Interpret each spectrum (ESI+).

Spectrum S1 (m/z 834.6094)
20-100%	355.2637 [C24H35O2+] 373.2743 [C24H37O3+]
5-20%	337.2520 [C24H33O+] 356.2666 426.3215 [C24H44NO5+]
0-5%	86.0964 107.0858 145.1012 159.1172 199.1480 213.1643 227.1429 241.1947 245.1541 261.1850 319.2422 [C24H31+] 374.2784 391.2854
Ion formula C48H84NO10+; adduct and structure open. Estimated probability 0.95. RT 4.3 min.

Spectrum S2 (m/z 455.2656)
20-100%	69.0702 [C5H9+] 81.0701 [C6H9+] 93.0700 [C7H9+] 95.0856 [C7H11+] 105.0701 [C8H9+] 107.0857 [C8H11+] 109.1013 [C8H13+] 119.0857 [C9H11+] 121.1012 [C9H13+] 133.1013 [C10H13+] 135.1170 [C10H15+] 147.1170 [C11H15+] 159.1169 [C12H15+] 161.1328 [C12H17+] 173.1329 [C13H17+] 187.1484 [C14H19+] 203.1796 [C15H23+] 243.2109 [C18H27+]
Ion formula C24H39O8+; adduct and structure open. Estimated probability 0.93. RT 4.2 min.

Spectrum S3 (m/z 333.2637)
20-100%	57.0704 [C4H9+] 67.0547 [C5H7+] 69.0702 [C5H9+] 81.0701 [C6H9+] 85.0648 [C5H9O+] 85.1014 [C6H13+] 95.0856 [C7H11+] 107.0855 [C8H11+] 109.1013 [C8H13+] 113.0960 [C7H13O+] 121.1014 [C9H13+] 123.1174 [C9H15+] 127.1115 [C8H15O+] 133.1010 [C10H13+] 135.1168 [C10H15+] 187.1340 [C10H19O3+] 279.2315 [C18H31O2+]
5-20%	147.1161 [C11H15+]
C18H37O5+; most likely C18H36O5 as [M+H]+. No structure assigned. Estimated probability 0.96. RT 4.4 min.
Candidates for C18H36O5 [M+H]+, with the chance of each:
- CCCCCC(O)C(O)CC(O)CCCCCCCCC(=O)O (in silico) (0.05)
- 9,10,13-trihydroxystearic acid, CCCCCC(O)CCC(O)C(O)CCCCCCCC(=O)O (0.04)
- 9,12,13-trihydroxyoctadecanoic acid, CCCCCC(O)C(O)CCC(O)CCCCCCCC(=O)O (in silico) (0.03)
- none of these (0.88)

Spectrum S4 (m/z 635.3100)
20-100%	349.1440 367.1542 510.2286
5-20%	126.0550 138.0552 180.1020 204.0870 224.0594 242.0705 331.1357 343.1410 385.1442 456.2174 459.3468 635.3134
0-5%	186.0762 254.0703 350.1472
Unassigned. RT 4.5 min.

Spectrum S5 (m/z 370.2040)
20-100%	116.0707 [C5H10NO2+] 132.0116 [C4H6NO2S+] 149.0965 [C10H13O+] 310.1832 [C17H28NO2S+] 324.1995 [C18H30NO2S+] 370.2054 [C19H32NO4S+ precursor]
5-20%	67.0547 [C5H7+] 81.0702 [C6H9+] 86.0060 [C3H4NS+] 91.0542 [C7H7+] 95.0856 [C7H11+] 105.0699 [C8H9+] 109.1013 [C8H13+] 119.0856 [C9H11+] 133.1013 [C10H13+] 189.1639 [C14H21+] 192.0326 [C6H10NO4S+] 264.1779 [C16H26NS+]
C19H32NO4S+; most likely C19H31NO4S as [M+H]+. No structure assigned. Class: Carboxylic acids and derivatives. Estimated probability 0.87. RT 4.3 min.

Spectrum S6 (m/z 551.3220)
20-100%	321.2578 [C24H33+] 339.2690 [C24H35O+] 357.2793 [C24H37O2+]
5-20%	81.0702 [C6H9+] 95.0856 [C7H11+] 107.0856 [C8H11+] 109.1014 [C8H13+] 121.1012 [C9H13+] 135.1169 [C10H15+] 141.0182 [C6H5O4+] 147.1169 [C11H15+] 149.1327 [C11H17+] 161.1327 [C12H17+] 175.1482 [C13H19+] 215.1797 [C16H23+] 247.1693 [C16H23O2+] 358.2788 515.3006 [C30H43O7+]
Ion formula C30H47O9+; adduct and structure open. Class: Steroids and steroid derivatives. Estimated probability 1.00. RT 4.3 min.

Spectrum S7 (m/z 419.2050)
20-100%	81.0701 [C6H9+] 95.0857 [C7H11+] 105.0699 [C8H9+] 109.1016 [C8H13+] 147.1171 [C11H15+] 199.0213 [C6H8NaO6+] 217.0322 [C6H10NaO7+]
5-20%	119.0857 [C9H11+] 121.0650 [C8H9O+] 121.1015 [C9H13+] 133.1015 [C10H13+] 149.0970 [C10H13O+] 181.0112 [C6H6NaO5+] 203.1799 [C15H23+]
0-5%	69.0703 [C5H9+] 107.0858 [C8H11+] 123.1173 [C9H15+] 135.1169 [C10H15+]
C21H32NaO7+; most likely C21H32O7 as [M+Na]+. No structure assigned. Estimated probability 0.96. RT 4.4 min.

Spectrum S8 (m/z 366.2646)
20-100%	85.0286 [C4H5O2+] 366.2644 [C21H36NO4+ precursor]
5-20%	60.0813 [C3H10N+] 67.0546 [C5H7+] 81.0701 [C6H9+] 93.0702 [C7H9+] 95.0856 [C7H11+] 107.0855 [C8H11+] 109.1012 [C8H13+] 121.1013 [C9H13+] 145.1014 [C11H13+] 163.1480 [C12H19+]
0-5%	79.0546 119.0856 135.1167 144.1018 [C7H14NO2+] 157.0497 187.1474 [C14H19+]
Ion formula C21H36NO4+; adduct and structure open. Class: Fatty Acyls. Estimated probability 1.00. RT 4.4 min.

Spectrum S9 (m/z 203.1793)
20-100%	81.0701 [C6H9+] 95.0856 [C7H11+] 105.0700 [C8H9+] 109.1013 [C8H13+] 119.0856 [C9H11+] 133.1013 [C10H13+] 147.1170 [C11H15+] 203.1797 [C15H23+ precursor]
5-20%	69.0703 [C5H9+] 93.0700 [C7H9+] 107.0856 [C8H11+] 121.1013 [C9H13+] 123.1170 [C9H15+] 161.1327 [C12H17+]
0-5%	83.0857 [C6H11+] 91.0543 135.1170 138.0550
Ion formula C15H23+; adduct and structure open. Estimated probability 1.00. RT 4.4 min.

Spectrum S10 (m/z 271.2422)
20-100%	81.0701 [C6H9+] 95.0857 [C7H11+] 109.1014 [C8H13+] 119.0856 [C9H11+] 147.1169 [C11H15+] 161.1327 [C12H17+] 201.1639 [C15H21+] 215.1798 [C16H23+] 271.2420 [C20H31+ precursor]
5-20%	69.0702 [C5H9+] 107.0856 [C8H11+] 121.1013 [C9H13+] 123.1169 [C9H15+] 133.1015 [C10H13+] 135.1169 [C10H15+] 149.1327 [C11H17+] 159.1172 [C12H15+] 175.1483 [C13H19+]
Ion formula C20H31+; adduct and structure open. Estimated probability 1.00. RT 4.5 min.

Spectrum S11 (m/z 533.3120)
20-100%	76.0396 321.2576 [C24H33+] 339.2690 [C24H35O+] 357.2793 [C24H37O2+]
5-20%	81.0701 [C6H9+] 95.0856 [C7H11+] 107.0856 [C8H11+] 109.1013 [C8H13+] 121.1013 [C9H13+] 135.1169 [C10H15+] 147.1170 [C11H15+] 149.1327 [C11H17+] 161.1327 [C12H17+] 163.1482 [C12H19+] 175.1485 [C13H19+] 215.1796 [C16H23+] 247.1691 [C16H23O2+] 515.3007 [C30H43O7+]
Ion formula C30H45O8+; adduct and structure open. Another ion of the same compound would help confirm this. Estimated probability 0.93. RT 4.3 min.

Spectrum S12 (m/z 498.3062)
20-100%	123.0554 173.1327 [C13H17+] 269.2262 [C20H29+] 287.2366 [C20H31O+]
5-20%	81.0700 [C6H9+] 95.0857 [C7H11+] 105.0700 [C8H9+] 109.1013 [C8H13+] 119.0856 [C9H11+] 131.0857 [C10H11+] 133.1013 [C10H13+] 145.1012 [C11H13+] 161.1325 [C12H17+] 175.1481 [C13H19+] 185.1329 [C14H17+] 189.1638 [C14H21+] 213.1638 [C16H21+] 227.1797 [C17H23+]
Level 4: C26H40O8 | [M+NH4]+. RT 4.3 min.

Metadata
Organism or sample type: Homo sapiens
Instrument: Q Exactive
Study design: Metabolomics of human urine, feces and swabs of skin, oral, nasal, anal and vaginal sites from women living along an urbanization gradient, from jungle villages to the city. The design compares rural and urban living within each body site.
Run details: clinical group: healthy; material: urine; method: C18 positive ESI, Q Exactive; extract: methanol
Data set: Amerindians UrbanizationGradient
Keywords: feces, urine, skin, urban
